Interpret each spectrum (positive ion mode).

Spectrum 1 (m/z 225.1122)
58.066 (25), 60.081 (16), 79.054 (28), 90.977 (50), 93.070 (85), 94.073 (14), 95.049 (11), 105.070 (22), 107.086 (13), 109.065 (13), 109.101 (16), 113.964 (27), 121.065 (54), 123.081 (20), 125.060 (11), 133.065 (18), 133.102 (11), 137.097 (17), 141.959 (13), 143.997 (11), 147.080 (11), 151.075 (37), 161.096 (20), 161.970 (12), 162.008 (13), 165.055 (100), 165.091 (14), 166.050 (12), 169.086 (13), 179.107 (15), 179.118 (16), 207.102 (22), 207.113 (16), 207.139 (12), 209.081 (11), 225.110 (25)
The ion is C12H17O4+. (p = 0.98). Retention time: 131 s.
Peaks: 225.110 = precursor | 209.081 = C11H13O4+ | 207.102 = C12H15O3+ | 179.107 = C11H15O2+ | 169.086 = C9H13O3+ | 165.091 = C10H13O2+ | 165.055 = C9H9O3+ | 161.096 = C11H13O+ | 151.075 = C9H11O2+ | 147.080 = C10H11O+ | 137.097 = C9H13O+ | 133.102 = C10H13+ | 133.065 = C9H9O+ | 125.060 = C7H9O2+ | 123.081 = C8H11O+ | 121.065 = C8H9O+ | 109.101 = C8H13+ | 109.065 = C7H9O+ | 107.086 = C8H11+ | 105.070 = C8H9+ | 95.049 = C6H7O+ | 93.070 = C7H9+ | 79.054 = C6H7+

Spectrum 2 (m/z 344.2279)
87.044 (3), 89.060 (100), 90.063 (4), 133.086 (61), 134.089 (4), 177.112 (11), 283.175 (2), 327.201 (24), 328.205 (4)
heptaethylene glycol, OCCOCCOCCOCCOCCOCCOCCO; C14H30O8, [M+NH4]+. No standard was run. Likely class: Organooxygen compounds. (p = 0.96). Retention time: 134 s.
Ranked candidates for C14H30O8 [M+NH4]+: heptaethylene glycol, OCCOCCOCCOCCOCCOCCOCCO (96%) | other (4%)
Peaks: 327.201 = C14H31O8+ | 177.112 = C8H17O4+ (*CCOCCOCCOCCO) | 133.086 = C6H13O3+ (*CCOCCOCCO) | 89.060 = C4H9O2+ (*CCOCCO)

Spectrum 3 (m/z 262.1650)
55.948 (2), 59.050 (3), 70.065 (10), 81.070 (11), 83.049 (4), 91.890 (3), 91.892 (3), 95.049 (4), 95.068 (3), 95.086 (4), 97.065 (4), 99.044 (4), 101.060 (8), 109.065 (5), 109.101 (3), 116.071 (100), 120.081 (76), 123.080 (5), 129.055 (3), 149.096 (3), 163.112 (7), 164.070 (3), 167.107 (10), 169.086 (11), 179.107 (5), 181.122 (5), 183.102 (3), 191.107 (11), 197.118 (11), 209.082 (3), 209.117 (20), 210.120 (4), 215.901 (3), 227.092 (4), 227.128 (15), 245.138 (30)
The ion is C12H24NO5+. (p = 1.00). Retention time: 134 s.
Peaks: 245.138 = C12H21O5+ | 227.128 = C12H19O4+ | 209.117 = C12H17O3+ | 197.118 = C11H17O3+ | 191.107 = C12H15O2+ | 181.122 = C11H17O2+ | 179.107 = C11H15O2+ | 169.086 = C9H13O3+ | 167.107 = C10H15O2+ | 163.112 = C11H15O+ | 123.080 = C8H11O+ | 109.065 = C7H9O+ | 101.060 = C5H9O2+ | 99.044 = C5H7O2+ | 97.065 = C6H9O+ | 81.070 = C6H9+

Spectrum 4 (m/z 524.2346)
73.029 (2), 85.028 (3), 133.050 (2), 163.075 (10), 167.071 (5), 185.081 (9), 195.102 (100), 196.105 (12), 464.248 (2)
Ion C22H38NO13+, likely [M+NH4]+ of C22H34O13; structure open. (p = 0.96). Retention time: 136 s.
Peaks: 195.102 = C11H15O3+ | 185.081 = C9H13O4+ | 167.071 = C9H11O3+ | 163.075 = C10H11O2+

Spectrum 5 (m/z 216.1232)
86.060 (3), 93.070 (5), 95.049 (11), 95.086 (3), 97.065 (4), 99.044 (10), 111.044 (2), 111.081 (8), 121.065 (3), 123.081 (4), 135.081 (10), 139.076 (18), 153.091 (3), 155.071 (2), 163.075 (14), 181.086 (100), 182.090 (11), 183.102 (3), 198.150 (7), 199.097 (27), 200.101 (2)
The ion is C10H18NO4+. (p = 1.00). Retention time: 137 s.
Peaks: 199.097 = C10H15O4+ | 181.086 = C10H13O3+ | 163.075 = C10H11O2+ | 139.076 = C8H11O2+ | 135.081 = C9H11O+ | 111.081 = C7H11O+ | 99.044 = C5H7O2+ | 97.065 = C6H9O+ | 95.049 = C6H7O+ | 93.070 = C7H9+

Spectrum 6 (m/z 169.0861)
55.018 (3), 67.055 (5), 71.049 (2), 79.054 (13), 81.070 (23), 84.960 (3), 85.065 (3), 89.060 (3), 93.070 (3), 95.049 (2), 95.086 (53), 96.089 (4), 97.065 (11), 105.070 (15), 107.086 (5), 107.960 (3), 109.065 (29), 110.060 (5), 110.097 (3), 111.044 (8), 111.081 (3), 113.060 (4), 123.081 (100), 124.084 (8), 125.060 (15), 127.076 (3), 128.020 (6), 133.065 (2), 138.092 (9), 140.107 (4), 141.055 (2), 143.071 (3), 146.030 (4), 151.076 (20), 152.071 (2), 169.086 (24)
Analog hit: Terrein | CCCC1CC(=O)C(=O)C1=O | [M+H]+ | delta +14.0157 | +CH2. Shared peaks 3, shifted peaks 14. Ion C9H13O3+, neutral C9H12O3. Treat the relationship as a lead only. Retention time: 137 s.
Peaks: 169.086 = precursor | 151.076 = C9H11O2+ | 133.065 = C9H9O+ | 127.076 = C7H11O2+ | 125.060 = C7H9O2+ | 123.081 = C8H11O+ | 111.081 = C7H11O+ | 111.044 = C6H7O2+ | 109.065 = C7H9O+ | 107.086 = C8H11+ | 105.070 = C8H9+ | 97.065 = C6H9O+ | 95.086 = C7H11+ | 95.049 = C6H7O+ | 93.070 = C7H9+ | 85.065 = C5H9O+ | 81.070 = C6H9+ | 79.054 = C6H7+ | 71.049 = C4H7O+ | 67.055 = C5H7+ | 55.018 = C3H3O+

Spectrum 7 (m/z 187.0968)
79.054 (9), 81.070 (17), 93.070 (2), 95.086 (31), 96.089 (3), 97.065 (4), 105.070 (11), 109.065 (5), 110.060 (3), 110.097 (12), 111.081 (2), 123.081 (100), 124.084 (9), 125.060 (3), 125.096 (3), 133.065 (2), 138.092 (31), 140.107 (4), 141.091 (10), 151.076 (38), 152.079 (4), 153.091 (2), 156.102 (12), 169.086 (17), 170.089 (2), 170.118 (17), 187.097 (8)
Ion C9H15O4+, likely [M+H]+ of C9H14O4; structure open. (p = 0.93). Retention time: 137 s.
Peaks: 187.097 = precursor | 169.086 = C9H13O3+ | 151.076 = C9H11O2+ | 141.091 = C8H13O2+ | 123.081 = C8H11O+ | 109.065 = C7H9O+ | 105.070 = C8H9+ | 97.065 = C6H9O+ | 95.086 = C7H11+ | 81.070 = C6H9+ | 79.054 = C6H7+

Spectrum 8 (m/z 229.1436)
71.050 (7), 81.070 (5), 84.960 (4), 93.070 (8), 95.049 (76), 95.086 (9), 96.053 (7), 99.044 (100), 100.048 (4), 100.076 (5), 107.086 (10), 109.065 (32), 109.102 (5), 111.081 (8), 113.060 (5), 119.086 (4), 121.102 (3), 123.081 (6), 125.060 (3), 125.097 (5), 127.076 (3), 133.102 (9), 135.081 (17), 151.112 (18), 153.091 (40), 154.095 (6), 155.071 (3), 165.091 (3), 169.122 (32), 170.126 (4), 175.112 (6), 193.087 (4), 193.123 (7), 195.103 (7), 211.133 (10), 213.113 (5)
Ion C12H21O4+, likely [M+H]+ of C12H20O4; structure open. (p = 0.95). Retention time: 140 s.
Peaks: 213.113 = C11H17O4+ | 211.133 = C12H19O3+ | 195.103 = C11H15O3+ | 193.123 = C12H17O2+ | 175.112 = C12H15O+ | 169.122 = C10H17O2+ | 153.091 = C9H13O2+ | 151.112 = C10H15O+ | 135.081 = C9H11O+ | 133.102 = C10H13+ | 125.097 = C8H13O+ | 123.081 = C8H11O+ | 119.086 = C9H11+ | 113.060 = C6H9O2+ | 111.081 = C7H11O+ | 109.102 = C8H13+ | 109.065 = C7H9O+ | 107.086 = C8H11+ | 99.044 = C5H7O2+ | 95.086 = C7H11+ | 95.049 = C6H7O+ | 93.070 = C7H9+ | 81.070 = C6H9+ | 71.050 = C4H7O+

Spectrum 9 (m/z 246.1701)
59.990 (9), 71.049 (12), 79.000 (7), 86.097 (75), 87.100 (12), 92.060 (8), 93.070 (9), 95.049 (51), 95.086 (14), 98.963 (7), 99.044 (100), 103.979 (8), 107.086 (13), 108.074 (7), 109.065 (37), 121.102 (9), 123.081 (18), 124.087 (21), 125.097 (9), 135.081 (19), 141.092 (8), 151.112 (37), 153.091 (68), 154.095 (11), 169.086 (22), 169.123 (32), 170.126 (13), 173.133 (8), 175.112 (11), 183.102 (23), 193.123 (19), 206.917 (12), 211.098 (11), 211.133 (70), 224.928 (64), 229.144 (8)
The ion is C12H24NO4+. (p = 1.00). Retention time: 140 s.
Peaks: 229.144 = C12H21O4+ | 211.133 = C12H19O3+ | 193.123 = C12H17O2+ | 183.102 = C10H15O3+ | 175.112 = C12H15O+ | 169.123 = C10H17O2+ | 169.086 = C9H13O3+ | 153.091 = C9H13O2+ | 151.112 = C10H15O+ | 141.092 = C8H13O2+ | 135.081 = C9H11O+ | 125.097 = C8H13O+ | 123.081 = C8H11O+ | 121.102 = C9H13+ | 109.065 = C7H9O+ | 107.086 = C8H11+ | 99.044 = C5H7O2+ | 95.086 = C7H11+ | 95.049 = C6H7O+ | 93.070 = C7H9+ | 71.049 = C4H7O+

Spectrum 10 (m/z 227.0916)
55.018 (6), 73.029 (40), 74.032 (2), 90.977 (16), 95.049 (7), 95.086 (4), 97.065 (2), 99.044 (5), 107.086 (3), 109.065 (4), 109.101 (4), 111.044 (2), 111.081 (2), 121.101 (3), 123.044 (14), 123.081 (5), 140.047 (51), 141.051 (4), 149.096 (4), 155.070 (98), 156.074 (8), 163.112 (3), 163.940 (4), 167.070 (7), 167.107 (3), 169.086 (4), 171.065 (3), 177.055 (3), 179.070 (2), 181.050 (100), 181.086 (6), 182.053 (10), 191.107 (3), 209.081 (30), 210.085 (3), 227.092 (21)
Ion C11H15O5+, likely [M+H]+ of C11H14O5; structure open. Likely class: Organooxygen compounds. (p = 0.99). Retention time: 143 s.
Ranked candidates for C11H14O5 [M+H]+: COc1cc(C(=O)CCO)cc(OC)c1O (44%) | COc1cc(C(=O)CCO)cc(CO)c1O (3%) | other (53%)
Peaks: 227.092 = precursor | 209.081 = C11H13O4+ | 181.086 = C10H13O3+ | 181.050 = C9H9O4+ | 167.070 = C9H11O3+ | 155.070 = C8H11O3+ | 140.047 = C7H8O3+• | 123.081 = C8H11O+ | 123.044 = C7H7O2+ | 99.044 = C5H7O2+ | 95.049 = C6H7O+ | 73.029 = C3H5O2+ | 55.018 = C3H3O+

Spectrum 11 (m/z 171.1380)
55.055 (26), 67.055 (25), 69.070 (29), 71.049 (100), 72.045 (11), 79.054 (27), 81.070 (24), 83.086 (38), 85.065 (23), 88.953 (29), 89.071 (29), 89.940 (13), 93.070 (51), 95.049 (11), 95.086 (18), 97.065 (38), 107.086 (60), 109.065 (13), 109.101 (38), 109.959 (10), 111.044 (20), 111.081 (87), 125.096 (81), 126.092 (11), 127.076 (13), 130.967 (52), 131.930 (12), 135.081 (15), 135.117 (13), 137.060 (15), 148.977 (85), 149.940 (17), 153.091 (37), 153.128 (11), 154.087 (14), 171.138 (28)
Ion C10H19O2+, likely [M+H]+ of C10H18O2; structure open. (p = 0.96). Retention time: 150 s.
Peaks: 171.138 = precursor | 153.128 = C10H17O+ | 135.117 = C10H15+ | 127.076 = C7H11O2+ | 125.096 = C8H13O+ | 111.081 = C7H11O+ | 109.101 = C8H13+ | 109.065 = C7H9O+ | 107.086 = C8H11+ | 97.065 = C6H9O+ | 95.086 = C7H11+ | 93.070 = C7H9+ | 85.065 = C5H9O+ | 83.086 = C6H11+ | 81.070 = C6H9+ | 79.054 = C6H7+ | 71.049 = C4H7O+ | 69.070 = C5H9+ | 67.055 = C5H7+ | 55.055 = C4H7+

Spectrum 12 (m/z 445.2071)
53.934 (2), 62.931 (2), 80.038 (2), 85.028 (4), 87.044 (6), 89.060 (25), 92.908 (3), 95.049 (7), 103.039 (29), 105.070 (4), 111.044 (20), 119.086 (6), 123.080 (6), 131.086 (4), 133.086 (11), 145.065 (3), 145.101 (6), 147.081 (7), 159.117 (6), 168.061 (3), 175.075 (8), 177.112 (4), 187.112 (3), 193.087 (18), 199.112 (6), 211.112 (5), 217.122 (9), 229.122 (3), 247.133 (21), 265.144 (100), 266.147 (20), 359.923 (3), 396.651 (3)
Level 3: C21H32O10 | [M+H]+ | CC(C=CC1(O)C2(C)COC1(C)CC(OC1OC(CO)C(O)C(O)C1O)C2)=CC(=O)O or isomer. Class: Lipids and lipid-like molecules / Prenol lipids. Retention time: 151 s.
Peaks: 265.144 = C15H21O4+ | 247.133 = C15H19O3+ | 229.122 = C15H17O2+ | 217.122 = C14H17O2+ | 211.112 = C15H15O+ | 199.112 = C14H15O+ | 193.087 = C11H13O3+ | 187.112 = C13H15O+ | 175.075 = C11H11O2+ | 159.117 = C12H15+ | 147.081 = C10H11O+ | 145.101 = C11H13+ | 145.065 = C10H9O+ | 131.086 = C10H11+ | 123.080 = C8H11O+ | 119.086 = C9H11+ | 111.044 = C6H7O2+ | 105.070 = C8H9+ | 95.049 = C6H7O+ | 85.028 = C4H5O2+

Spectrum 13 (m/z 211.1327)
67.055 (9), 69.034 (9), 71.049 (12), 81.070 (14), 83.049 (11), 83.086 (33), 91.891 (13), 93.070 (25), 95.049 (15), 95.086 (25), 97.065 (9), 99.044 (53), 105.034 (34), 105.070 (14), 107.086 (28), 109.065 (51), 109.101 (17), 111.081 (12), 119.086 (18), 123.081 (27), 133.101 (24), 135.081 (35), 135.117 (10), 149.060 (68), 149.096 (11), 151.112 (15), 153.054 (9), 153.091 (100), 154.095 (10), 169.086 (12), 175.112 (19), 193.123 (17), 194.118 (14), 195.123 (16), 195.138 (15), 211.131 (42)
The ion is C12H19O3+. (p = 1.00). Retention time: 151 s.
Peaks: 211.131 = precursor | 193.123 = C12H17O2+ | 175.112 = C12H15O+ | 169.086 = C9H13O3+ | 153.091 = C9H13O2+ | 153.054 = C8H9O3+ | 151.112 = C10H15O+ | 149.096 = C10H13O+ | 149.060 = C9H9O2+ | 135.117 = C10H15+ | 135.081 = C9H11O+ | 133.101 = C10H13+ | 123.081 = C8H11O+ | 119.086 = C9H11+ | 111.081 = C7H11O+ | 109.101 = C8H13+ | 109.065 = C7H9O+ | 107.086 = C8H11+ | 105.070 = C8H9+ | 105.034 = C7H5O+ | 99.044 = C5H7O2+ | 97.065 = C6H9O+ | 95.086 = C7H11+ | 95.049 = C6H7O+ | 93.070 = C7H9+ | 83.086 = C6H11+ | 83.049 = C5H7O+ | 81.070 = C6H9+ | 71.049 = C4H7O+ | 69.034 = C4H5O+ | 67.055 = C5H7+

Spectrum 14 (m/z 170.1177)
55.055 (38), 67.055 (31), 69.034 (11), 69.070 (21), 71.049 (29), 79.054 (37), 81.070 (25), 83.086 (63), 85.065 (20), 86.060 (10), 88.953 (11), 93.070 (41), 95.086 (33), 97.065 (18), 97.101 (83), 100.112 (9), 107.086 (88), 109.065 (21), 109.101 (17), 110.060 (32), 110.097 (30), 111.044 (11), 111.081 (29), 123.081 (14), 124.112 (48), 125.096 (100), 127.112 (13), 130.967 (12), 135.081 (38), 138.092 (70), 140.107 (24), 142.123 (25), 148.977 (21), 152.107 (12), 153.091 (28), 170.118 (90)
The ion is C9H16NO2+. (p = 1.00). Retention time: 152 s.
Peaks: 170.118 = precursor | 153.091 = C9H13O2+ | 152.107 = C9H14NO+ | 142.123 = C8H16NO+ | 140.107 = C8H14NO+ | 138.092 = C8H12NO+ | 135.081 = C9H11O+ | 127.112 = C8H15O+ | 125.096 = C8H13O+ | 124.112 = C8H14N+ | 123.081 = C8H11O+ | 111.081 = C7H11O+ | 111.044 = C6H7O2+ | 110.097 = C7H12N+ | 110.060 = C6H8NO+ | 109.101 = C8H13+ | 109.065 = C7H9O+ | 107.086 = C8H11+ | 100.112 = C6H14N+ | 97.101 = C7H13+ | 97.065 = C6H9O+ | 95.086 = C7H11+ | 93.070 = C7H9+ | 86.060 = C4H8NO+ | 85.065 = C5H9O+ | 83.086 = C6H11+ | 81.070 = C6H9+ | 79.054 = C6H7+ | 71.049 = C4H7O+ | 69.070 = C5H9+ | 69.034 = C4H5O+ | 67.055 = C5H7+ | 55.055 = C4H7+

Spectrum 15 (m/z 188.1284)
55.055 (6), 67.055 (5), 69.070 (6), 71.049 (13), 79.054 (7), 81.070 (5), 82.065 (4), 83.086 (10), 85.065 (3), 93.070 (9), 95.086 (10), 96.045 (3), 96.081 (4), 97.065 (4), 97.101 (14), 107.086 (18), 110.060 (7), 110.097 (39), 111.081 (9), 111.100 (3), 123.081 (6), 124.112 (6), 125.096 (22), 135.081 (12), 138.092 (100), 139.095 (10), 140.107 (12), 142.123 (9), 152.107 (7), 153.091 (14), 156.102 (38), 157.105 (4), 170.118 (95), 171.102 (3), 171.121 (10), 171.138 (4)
Ion C9H18NO3+, likely [M+H]+ of C9H17NO3; structure open. (p = 0.95). Retention time: 152 s.
Peaks: 170.118 = C9H16NO2+ | 156.102 = C8H14NO2+ | 153.091 = C9H13O2+ | 152.107 = C9H14NO+ | 142.123 = C8H16NO+ | 140.107 = C8H14NO+ | 138.092 = C8H12NO+ | 135.081 = C9H11O+ | 125.096 = C8H13O+ | 124.112 = C8H14N+ | 123.081 = C8H11O+ | 111.081 = C7H11O+ | 110.097 = C7H12N+ | 110.060 = C6H8NO+ | 107.086 = C8H11+ | 97.101 = C7H13+ | 96.081 = C6H10N+ | 95.086 = C7H11+ | 93.070 = C7H9+ | 83.086 = C6H11+ | 82.065 = C5H8N+ | 81.070 = C6H9+ | 79.054 = C6H7+ | 71.049 = C4H7O+ | 69.070 = C5H9+ | 67.055 = C5H7+ | 55.055 = C4H7+

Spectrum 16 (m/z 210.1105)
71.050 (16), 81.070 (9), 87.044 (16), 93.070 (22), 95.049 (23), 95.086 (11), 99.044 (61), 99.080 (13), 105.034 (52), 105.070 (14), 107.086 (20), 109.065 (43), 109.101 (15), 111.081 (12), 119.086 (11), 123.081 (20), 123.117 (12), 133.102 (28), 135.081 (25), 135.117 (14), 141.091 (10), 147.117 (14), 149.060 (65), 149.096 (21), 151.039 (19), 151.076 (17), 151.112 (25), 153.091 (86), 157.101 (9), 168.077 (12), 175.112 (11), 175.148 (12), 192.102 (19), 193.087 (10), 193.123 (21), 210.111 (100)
The ion is C9H17NNaO3+. Another ion of the same compound would help confirm this. (p = 0.93). Retention time: 152 s.
Peaks: 210.111 = precursor | 153.091 = C9H13O2+ | 151.076 = C9H11O2+ | 141.091 = C8H13O2+ | 135.081 = C9H11O+ | 123.117 = C9H15+ | 123.081 = C8H11O+ | 119.086 = C9H11+ | 111.081 = C7H11O+ | 109.101 = C8H13+ | 109.065 = C7H9O+ | 107.086 = C8H11+ | 105.070 = C8H9+ | 105.034 = C7H5O+ | 99.080 = C6H11O+ | 99.044 = C5H7O2+ | 95.086 = C7H11+ | 95.049 = C6H7O+ | 93.070 = C7H9+ | 87.044 = C4H7O2+ | 81.070 = C6H9+ | 71.050 = C4H7O+

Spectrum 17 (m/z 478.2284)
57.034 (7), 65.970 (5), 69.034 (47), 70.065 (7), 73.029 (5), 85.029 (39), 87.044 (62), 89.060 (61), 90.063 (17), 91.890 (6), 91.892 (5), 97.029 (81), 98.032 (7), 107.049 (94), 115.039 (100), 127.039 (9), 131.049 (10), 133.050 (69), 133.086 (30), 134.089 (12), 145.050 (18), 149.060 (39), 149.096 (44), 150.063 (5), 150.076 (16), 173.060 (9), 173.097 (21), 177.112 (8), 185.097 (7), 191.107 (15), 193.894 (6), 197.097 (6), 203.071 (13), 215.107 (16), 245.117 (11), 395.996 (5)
The ion is C21H36NO11+. Likely class: Fatty Acyls. (p = 1.00). Retention time: 154 s.
Peaks: 245.117 = C15H17O3+ | 215.107 = C14H15O2+ | 203.071 = C12H11O3+ | 197.097 = C14H13O+ | 191.107 = C12H15O2+ | 185.097 = C13H13O+ | 177.112 = C8H17O4+ | 173.097 = C12H13O+ | 173.060 = C11H9O2+ | 150.076 = C5H12NO4+ | 149.096 = C10H13O+ | 149.060 = C9H9O2+ | 145.050 = C6H9O4+ | 133.086 = C6H13O3+ | 133.050 = C5H9O4+ | 131.049 = C9H7O+ | 127.039 = C6H7O3+ | 115.039 = C5H7O3+ | 107.049 = C7H7O+ | 97.029 = C5H5O2+ | 89.060 = C4H9O2+ | 87.044 = C4H7O2+ | 85.029 = C4H5O2+ | 73.029 = C3H5O2+ | 69.034 = C4H5O+ | 57.034 = C3H5O+

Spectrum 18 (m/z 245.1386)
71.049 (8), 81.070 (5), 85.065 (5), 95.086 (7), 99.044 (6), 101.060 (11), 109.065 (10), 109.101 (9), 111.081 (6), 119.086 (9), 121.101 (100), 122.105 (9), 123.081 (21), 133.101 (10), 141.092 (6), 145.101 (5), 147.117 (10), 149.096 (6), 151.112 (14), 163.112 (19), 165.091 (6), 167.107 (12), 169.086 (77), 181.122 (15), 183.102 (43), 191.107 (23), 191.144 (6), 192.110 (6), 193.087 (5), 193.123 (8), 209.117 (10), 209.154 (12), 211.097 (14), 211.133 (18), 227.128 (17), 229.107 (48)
Ion C12H21O5+, likely [M+H]+ of C12H20O5; structure open. (p = 0.94). Retention time: 157 s.
Peaks: 229.107 = C11H17O5+ | 227.128 = C12H19O4+ | 211.097 = C11H15O4+ | 209.117 = C12H17O3+ | 193.087 = C11H13O3+ | 191.107 = C12H15O2+ | 183.102 = C10H15O3+ | 181.122 = C11H17O2+ | 169.086 = C9H13O3+ | 167.107 = C10H15O2+ | 165.091 = C10H13O2+ | 163.112 = C11H15O+ | 151.112 = C10H15O+ | 149.096 = C10H13O+ | 147.117 = C11H15+ | 145.101 = C11H13+ | 141.092 = C8H13O2+ | 133.101 = C10H13+ | 123.081 = C8H11O+ | 121.101 = C9H13+ | 119.086 = C9H11+ | 111.081 = C7H11O+ | 109.101 = C8H13+ | 109.065 = C7H9O+ | 101.060 = C5H9O2+ | 99.044 = C5H7O2+ | 95.086 = C7H11+ | 85.065 = C5H9O+ | 81.070 = C6H9+ | 71.049 = C4H7O+

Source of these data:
Organism: Homo sapiens
MS platform: Q Exactive
Study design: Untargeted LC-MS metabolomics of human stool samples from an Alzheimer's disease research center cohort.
Run details: material: stool
Data set: U19 Stanford ADRC Samples
